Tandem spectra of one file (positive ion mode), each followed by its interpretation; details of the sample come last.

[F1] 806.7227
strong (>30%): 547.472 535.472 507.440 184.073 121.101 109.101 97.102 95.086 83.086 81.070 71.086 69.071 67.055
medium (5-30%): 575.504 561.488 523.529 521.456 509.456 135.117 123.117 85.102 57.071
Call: [M+NH4]+ of TG 47:2, C50H92O6 (rule-based lipid annotation). Observed at 1080 s.
Peaks:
57.071 C4H9+
67.055 C5H7+
69.071 C5H9+
71.086 C5H11+
81.070 C6H9+
83.086 C6H11+
85.102 C6H13+
95.086 C7H11+
97.102 C7H13+
109.101 C8H13+
121.101 C9H13+
123.117 C9H15+
135.117 C10H15+
521.456 C33H61O4+
561.488 C36H65O4+
575.504 C37H67O4+

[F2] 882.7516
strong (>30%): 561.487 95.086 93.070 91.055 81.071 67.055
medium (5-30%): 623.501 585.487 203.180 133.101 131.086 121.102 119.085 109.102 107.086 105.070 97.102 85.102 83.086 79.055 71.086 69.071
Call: [M+NH4]+ of TG 53:6, C56H96O6 (rule-based lipid annotation). Observed at 1082 s.
Peaks:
67.055 C5H7+
69.071 C5H9+
71.086 C5H11+
79.055 C6H7+
81.071 C6H9+
83.086 C6H11+
85.102 C6H13+
91.055 C7H7+
93.070 C7H9+
95.086 C7H11+
97.102 C7H13+
105.070 C8H9+
107.086 C8H11+
109.102 C8H13+
119.085 C9H11+
121.102 C9H13+
131.086 C10H11+
133.101 C10H13+
203.180 C15H23+

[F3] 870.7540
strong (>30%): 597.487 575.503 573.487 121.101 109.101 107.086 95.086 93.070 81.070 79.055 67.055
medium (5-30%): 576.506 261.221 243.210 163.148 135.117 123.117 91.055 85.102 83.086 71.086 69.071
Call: [M+NH4]+ of TG 52:5, C55H96O6 (rule-based lipid annotation). Observed at 1084 s.
Peaks:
67.055 C5H7+
69.071 C5H9+
71.086 C5H11+
79.055 C6H7+
81.070 C6H9+
83.086 C6H11+
85.102 C6H13+
91.055 C7H7+
93.070 C7H9+
95.086 C7H11+
107.086 C8H11+
109.101 C8H13+
121.101 C9H13+
123.117 C9H15+
135.117 C10H15+
163.148 C12H19+

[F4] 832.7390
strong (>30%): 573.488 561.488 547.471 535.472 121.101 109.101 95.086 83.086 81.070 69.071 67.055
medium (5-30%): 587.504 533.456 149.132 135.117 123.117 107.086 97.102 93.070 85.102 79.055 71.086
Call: Lipid: TG 49:3 (C52H94O6, [M+NH4]+). Observed at 1085 s.
Peaks:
67.055 C5H7+
69.071 C5H9+
71.086 C5H11+
79.055 C6H7+
81.070 C6H9+
83.086 C6H11+
85.102 C6H13+
93.070 C7H9+
95.086 C7H11+
97.102 C7H13+
107.086 C8H11+
109.101 C8H13+
121.101 C9H13+
123.117 C9H15+
135.117 C10H15+
149.132 C11H17+
573.488 C37H65O4+
587.504 C38H67O4+

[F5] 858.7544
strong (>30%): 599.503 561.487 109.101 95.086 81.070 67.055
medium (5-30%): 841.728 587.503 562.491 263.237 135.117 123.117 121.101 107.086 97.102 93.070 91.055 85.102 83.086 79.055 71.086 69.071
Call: Level 3: TG 51:4 | C54H96O6 | [M+NH4]+. Observed at 1087 s.
Peaks:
67.055 C5H7+
69.071 C5H9+
71.086 C5H11+
79.055 C6H7+
81.070 C6H9+
83.086 C6H11+
85.102 C6H13+
91.055 C7H7+
93.070 C7H9+
95.086 C7H11+
97.102 C7H13+
107.086 C8H11+
109.101 C8H13+
121.101 C9H13+
123.117 C9H15+
135.117 C10H15+

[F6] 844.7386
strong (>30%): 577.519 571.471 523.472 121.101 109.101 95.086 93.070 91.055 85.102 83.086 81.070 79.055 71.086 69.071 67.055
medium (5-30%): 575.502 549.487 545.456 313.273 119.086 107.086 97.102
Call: triacylglycerol; TG 50:4; C53H94O6; [M+NH4]+. Observed at 1087 s.
Peaks:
67.055 C5H7+
69.071 C5H9+
71.086 C5H11+
79.055 C6H7+
81.070 C6H9+
83.086 C6H11+
85.102 C6H13+
91.055 C7H7+
93.070 C7H9+
95.086 C7H11+
97.102 C7H13+
107.086 C8H11+
109.101 C8H13+
119.086 C9H11+
121.101 C9H13+

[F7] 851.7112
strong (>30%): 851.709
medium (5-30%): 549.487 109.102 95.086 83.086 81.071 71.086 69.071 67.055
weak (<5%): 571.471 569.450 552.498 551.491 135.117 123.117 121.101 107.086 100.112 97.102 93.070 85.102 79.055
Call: C53H96NaO6+; most likely C53H96O6 as [M+Na]+. No structure assigned. Observed at 1094 s.
Peaks:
67.055 C5H7+
69.071 C5H9+
71.086 C5H11+
79.055 C6H7+
81.071 C6H9+
83.086 C6H11+
85.102 C6H13+
93.070 C7H9+
95.086 C7H11+
97.102 C7H13+
107.086 C8H11+
109.102 C8H13+
121.101 C9H13+
123.117 C9H15+
135.117 C10H15+
549.487 C33H66NaO4+
571.471 C35H64NaO4+
851.709 precursor

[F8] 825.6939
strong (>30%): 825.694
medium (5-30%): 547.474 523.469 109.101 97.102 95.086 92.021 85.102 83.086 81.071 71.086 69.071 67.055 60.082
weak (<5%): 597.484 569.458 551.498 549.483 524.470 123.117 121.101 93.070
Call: C51H94NaO6+; most likely C51H94O6 as [M+Na]+. No structure assigned. Likely class: Glycerolipids. Observed at 1095 s.
Peaks:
67.055 C5H7+
69.071 C5H9+
71.086 C5H11+
81.071 C6H9+
83.086 C6H11+
85.102 C6H13+
93.070 C7H9+
95.086 C7H11+
97.102 C7H13+
109.101 C8H13+
121.101 C9H13+
123.117 C9H15+
547.474 C35H63O4+
825.694 precursor

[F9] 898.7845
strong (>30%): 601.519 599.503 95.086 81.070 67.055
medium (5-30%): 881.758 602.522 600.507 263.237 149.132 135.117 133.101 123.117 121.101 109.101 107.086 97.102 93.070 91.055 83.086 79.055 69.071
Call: Level 3: TG 54:5 | C57H100O6 | [M+NH4]+. Observed at 1097 s.
Peaks:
67.055 C5H7+
69.071 C5H9+
79.055 C6H7+
81.070 C6H9+
83.086 C6H11+
91.055 C7H7+
93.070 C7H9+
95.086 C7H11+
97.102 C7H13+
107.086 C8H11+
109.101 C8H13+
121.101 C9H13+
123.117 C9H15+
133.101 C10H13+
135.117 C10H15+
149.132 C11H17+

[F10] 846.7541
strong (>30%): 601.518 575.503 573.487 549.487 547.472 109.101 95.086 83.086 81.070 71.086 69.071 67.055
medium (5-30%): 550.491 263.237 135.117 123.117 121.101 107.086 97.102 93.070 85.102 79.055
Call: Level 3: TG 50:3 | C53H96O6 | [M+NH4]+. Sum composition; the individual chains are not resolved. Observed at 1097 s.
Peaks:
67.055 C5H7+
69.071 C5H9+
71.086 C5H11+
79.055 C6H7+
81.070 C6H9+
83.086 C6H11+
85.102 C6H13+
93.070 C7H9+
95.086 C7H11+
97.102 C7H13+
107.086 C8H11+
109.101 C8H13+
121.101 C9H13+
123.117 C9H15+
135.117 C10H15+
263.237 C18H31O+
547.472 C35H63O4+

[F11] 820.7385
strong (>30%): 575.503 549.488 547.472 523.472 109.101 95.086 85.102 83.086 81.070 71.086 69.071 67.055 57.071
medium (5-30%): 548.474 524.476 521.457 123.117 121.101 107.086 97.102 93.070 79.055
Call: triacylglycerol; TG 48:2; C51H94O6; [M+NH4]+. Observed at 1097 s.
Peaks:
57.071 C4H9+
67.055 C5H7+
69.071 C5H9+
71.086 C5H11+
79.055 C6H7+
81.070 C6H9+
83.086 C6H11+
85.102 C6H13+
93.070 C7H9+
95.086 C7H11+
97.102 C7H13+
107.086 C8H11+
109.101 C8H13+
121.101 C9H13+
123.117 C9H15+
521.457 C33H61O4+
549.488 C35H65O4+

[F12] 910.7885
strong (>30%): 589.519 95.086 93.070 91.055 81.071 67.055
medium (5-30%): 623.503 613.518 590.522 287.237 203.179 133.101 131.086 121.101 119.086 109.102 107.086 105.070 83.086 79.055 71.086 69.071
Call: Level 3: TG 55:6 | C58H100O6 | [M+NH4]+. Observed at 1101 s.
Peaks:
67.055 C5H7+
69.071 C5H9+
71.086 C5H11+
79.055 C6H7+
81.071 C6H9+
83.086 C6H11+
91.055 C7H7+
93.070 C7H9+
95.086 C7H11+
105.070 C8H9+
107.086 C8H11+
109.102 C8H13+
119.086 C9H11+
121.101 C9H13+
131.086 C10H11+
133.101 C10H13+
203.179 C15H23+

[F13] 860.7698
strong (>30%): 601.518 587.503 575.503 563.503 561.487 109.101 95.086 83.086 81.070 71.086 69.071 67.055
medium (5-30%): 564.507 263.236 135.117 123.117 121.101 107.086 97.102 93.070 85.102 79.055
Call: Level 3: TG 51:3 | C54H98O6 | [M+NH4]+. Observed at 1106 s.
Peaks:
67.055 C5H7+
69.071 C5H9+
71.086 C5H11+
79.055 C6H7+
81.070 C6H9+
83.086 C6H11+
85.102 C6H13+
93.070 C7H9+
95.086 C7H11+
97.102 C7H13+
107.086 C8H11+
109.101 C8H13+
121.101 C9H13+
123.117 C9H15+
135.117 C10H15+
587.503 C38H67O4+

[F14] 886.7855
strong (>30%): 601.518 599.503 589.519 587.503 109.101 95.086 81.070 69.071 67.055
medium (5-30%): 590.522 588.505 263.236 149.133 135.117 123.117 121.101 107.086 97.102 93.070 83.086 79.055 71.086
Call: triacylglycerol; TG 53:4; C56H100O6; [M+NH4]+. Observed at 1107 s.
Peaks:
67.055 C5H7+
69.071 C5H9+
71.086 C5H11+
79.055 C6H7+
81.070 C6H9+
83.086 C6H11+
93.070 C7H9+
95.086 C7H11+
97.102 C7H13+
107.086 C8H11+
109.101 C8H13+
121.101 C9H13+
123.117 C9H15+
135.117 C10H15+
149.133 C11H17+
587.503 C38H67O4+

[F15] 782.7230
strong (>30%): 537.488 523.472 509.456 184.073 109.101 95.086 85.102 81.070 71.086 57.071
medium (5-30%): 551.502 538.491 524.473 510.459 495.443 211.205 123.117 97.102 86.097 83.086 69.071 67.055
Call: Level 4: C48H96NO6+. Observed at 1109 s.
Peaks:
57.071 C4H9+
67.055 C5H7+
69.071 C5H9+
71.086 C5H11+
81.070 C6H9+
83.086 C6H11+
85.102 C6H13+
86.097 C5H12N+
95.086 C7H11+
97.102 C7H13+
109.101 C8H13+
123.117 C9H15+
184.073 C9H12O4+•
211.205 C14H27O+
495.443 C31H59O4+
523.472 C33H63O4+
537.488 C34H65O4+

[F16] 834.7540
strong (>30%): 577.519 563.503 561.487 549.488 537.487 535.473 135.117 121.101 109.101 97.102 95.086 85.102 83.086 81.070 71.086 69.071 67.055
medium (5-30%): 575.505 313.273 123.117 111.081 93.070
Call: Lipid: TG 49:2 (C52H96O6, [M+NH4]+). Observed at 1113 s.
Peaks:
67.055 C5H7+
69.071 C5H9+
71.086 C5H11+
81.070 C6H9+
83.086 C6H11+
85.102 C6H13+
93.070 C7H9+
95.086 C7H11+
97.102 C7H13+
109.101 C8H13+
111.081 C7H11O+
121.101 C9H13+
123.117 C9H15+
135.117 C10H15+
535.473 C34H63O4+
549.488 C35H65O4+
575.505 C37H67O4+
577.519 C37H69O4+

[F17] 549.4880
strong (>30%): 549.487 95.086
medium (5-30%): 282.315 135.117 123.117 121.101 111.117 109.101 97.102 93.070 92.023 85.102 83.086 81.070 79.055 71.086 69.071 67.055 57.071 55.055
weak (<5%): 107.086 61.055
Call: Ion formula C35H65O4+; adduct and structure open. Likely class: Glycerolipids. Observed at 1114 s.
Peaks:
55.055 C4H7+
57.071 C4H9+
67.055 C5H7+
69.071 C5H9+
71.086 C5H11+
79.055 C6H7+
81.070 C6H9+
83.086 C6H11+
85.102 C6H13+
93.070 C7H9+
95.086 C7H11+
97.102 C7H13+
107.086 C8H11+
109.101 C8H13+
111.117 C8H15+
121.101 C9H13+
123.117 C9H15+
135.117 C10H15+
549.487 precursor

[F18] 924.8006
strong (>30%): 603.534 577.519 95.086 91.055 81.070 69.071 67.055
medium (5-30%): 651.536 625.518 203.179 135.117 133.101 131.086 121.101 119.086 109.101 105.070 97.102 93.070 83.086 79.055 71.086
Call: Level 3: TG 56:6 | C59H102O6 | [M+NH4]+. Observed at 1115 s.
Peaks:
67.055 C5H7+
69.071 C5H9+
71.086 C5H11+
79.055 C6H7+
81.070 C6H9+
83.086 C6H11+
91.055 C7H7+
93.070 C7H9+
95.086 C7H11+
97.102 C7H13+
105.070 C8H9+
109.101 C8H13+
119.086 C9H11+
121.101 C9H13+
131.086 C10H11+
133.101 C10H13+
135.117 C10H15+
203.179 C15H23+
651.536 C43H71O4+

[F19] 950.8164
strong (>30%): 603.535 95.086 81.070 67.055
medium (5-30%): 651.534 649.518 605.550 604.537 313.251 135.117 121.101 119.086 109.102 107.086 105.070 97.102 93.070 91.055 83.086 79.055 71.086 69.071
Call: Level 3: TG 58:7 | C61H104O6 | [M+NH4]+. Observed at 1117 s.
Peaks:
67.055 C5H7+
69.071 C5H9+
71.086 C5H11+
79.055 C6H7+
81.070 C6H9+
83.086 C6H11+
91.055 C7H7+
93.070 C7H9+
95.086 C7H11+
97.102 C7H13+
105.070 C8H9+
107.086 C8H11+
109.102 C8H13+
119.086 C9H11+
121.101 C9H13+
135.117 C10H15+
603.535 C39H71O4+
605.550 C39H73O4+

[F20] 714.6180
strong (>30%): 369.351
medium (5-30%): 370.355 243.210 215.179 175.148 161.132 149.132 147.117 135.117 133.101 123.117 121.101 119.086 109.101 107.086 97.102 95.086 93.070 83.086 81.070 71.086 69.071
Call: CE 22:6, C49H76O2, [M+NH4]+; cholesteryl ester by its class-specific fragments. Double-bond position and branching are not determined. Observed at 1120 s.
Peaks:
69.071 C5H9+
71.086 C5H11+
81.070 C6H9+
83.086 C6H11+
93.070 C7H9+
95.086 C7H11+
97.102 C7H13+
107.086 C8H11+
109.101 C8H13+
119.086 C9H11+
121.101 C9H13+
123.117 C9H15+
133.101 C10H13+
135.117 C10H15+
147.117 C11H15+
149.132 C11H17+
161.132 C12H17+
175.148 C13H19+
215.179 C16H23+
243.210 C18H27+

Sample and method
Sample origin: Homo sapiens
MS platform: Q-Exactive MS
Study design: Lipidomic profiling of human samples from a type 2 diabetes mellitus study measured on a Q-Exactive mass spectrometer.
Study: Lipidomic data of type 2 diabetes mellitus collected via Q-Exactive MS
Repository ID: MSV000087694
